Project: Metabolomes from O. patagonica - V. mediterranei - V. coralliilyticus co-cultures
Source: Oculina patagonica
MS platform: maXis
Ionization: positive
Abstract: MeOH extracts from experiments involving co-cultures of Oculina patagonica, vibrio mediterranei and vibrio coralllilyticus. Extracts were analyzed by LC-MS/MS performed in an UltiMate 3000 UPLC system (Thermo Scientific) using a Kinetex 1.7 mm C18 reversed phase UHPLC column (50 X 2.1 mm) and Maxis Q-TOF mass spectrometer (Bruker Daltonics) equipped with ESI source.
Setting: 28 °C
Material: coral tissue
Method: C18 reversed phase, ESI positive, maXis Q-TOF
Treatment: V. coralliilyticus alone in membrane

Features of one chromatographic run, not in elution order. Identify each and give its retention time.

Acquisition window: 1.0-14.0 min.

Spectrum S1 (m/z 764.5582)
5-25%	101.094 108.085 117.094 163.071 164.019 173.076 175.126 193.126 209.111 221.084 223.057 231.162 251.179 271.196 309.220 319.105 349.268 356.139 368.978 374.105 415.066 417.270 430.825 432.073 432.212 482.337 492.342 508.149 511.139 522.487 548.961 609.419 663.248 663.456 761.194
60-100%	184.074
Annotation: ether phosphatidylcholine; PC O-36:6; C44H78NO7P; [M+H]+. Only the total of carbons and double bonds is known. Elutes at 528 s.
Peaks: 184.074 C5H15NO4P+; 432.212 C20H35NO7P+; 492.342 C25H51NO6P+; 522.487 C33H64NO3+

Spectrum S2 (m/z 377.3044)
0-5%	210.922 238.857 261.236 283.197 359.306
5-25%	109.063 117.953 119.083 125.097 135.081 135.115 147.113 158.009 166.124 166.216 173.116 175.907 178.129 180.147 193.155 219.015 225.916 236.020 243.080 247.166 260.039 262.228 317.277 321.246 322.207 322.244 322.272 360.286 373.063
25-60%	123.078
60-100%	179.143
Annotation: Ion formula C24H41O3+; adduct and structure open. Elutes at 597 s.
Peaks: 125.097 C8H13O+; 135.081 C9H11O+; 179.143 C12H19O+

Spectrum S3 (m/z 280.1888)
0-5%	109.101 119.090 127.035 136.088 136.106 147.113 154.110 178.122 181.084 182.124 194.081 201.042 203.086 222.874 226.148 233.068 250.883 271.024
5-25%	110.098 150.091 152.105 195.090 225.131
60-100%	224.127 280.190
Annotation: Ion C16H26NO3+, likely [M+H]+ of C16H25NO3; structure open. Elutes at 360 s.
Peaks: 109.101 C8H13+; 110.098 C7H12N+; 150.091 C9H12NO+; 178.122 C11H16NO+; 224.127 C12H18NO3+ (loss of C4H8); 280.190 C16H26NO3+ precursor

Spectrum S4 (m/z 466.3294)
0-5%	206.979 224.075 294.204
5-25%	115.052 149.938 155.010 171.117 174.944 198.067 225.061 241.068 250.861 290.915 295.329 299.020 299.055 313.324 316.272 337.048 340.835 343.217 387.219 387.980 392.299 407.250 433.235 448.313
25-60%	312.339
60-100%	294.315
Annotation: Ion formula C23H49NO6P+; adduct and structure open. Class: Glycerophospholipids. Elutes at 402 s.
Peaks: 155.010 C3H8O5P+; 171.117 C13H15+; 294.315 C20H40N+

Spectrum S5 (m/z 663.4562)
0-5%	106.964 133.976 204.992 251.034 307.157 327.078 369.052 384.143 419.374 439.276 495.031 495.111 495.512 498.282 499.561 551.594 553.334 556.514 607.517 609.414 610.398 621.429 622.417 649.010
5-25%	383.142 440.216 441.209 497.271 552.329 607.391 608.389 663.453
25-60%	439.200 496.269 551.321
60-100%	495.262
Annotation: Ion formula C42H64O4P+; adduct and structure open. Class: Organic phosphoric acids and derivatives. Elutes at 621 s.
Peaks: 383.142 C22H24O4P+; 439.200 C26H32O4P+; 495.262 C30H40O4P+; 607.391 C38H56O4P+ (loss of C4H8); 663.453 C42H64O4P+ precursor

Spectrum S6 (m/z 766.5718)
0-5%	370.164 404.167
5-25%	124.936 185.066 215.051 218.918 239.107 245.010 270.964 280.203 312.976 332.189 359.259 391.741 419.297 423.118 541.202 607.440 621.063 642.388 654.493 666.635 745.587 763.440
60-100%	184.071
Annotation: Lipid: PC O-36:5 (C44H80NO7P, [M+H]+). Sum composition; the individual chains are not resolved. Elutes at 458 s.
Peaks: 239.107 C16H15O2+; 280.203 C13H31NO3P+; 332.189 C19H26NO4+; 359.259 C23H35O3+; 419.297 C29H39O2+
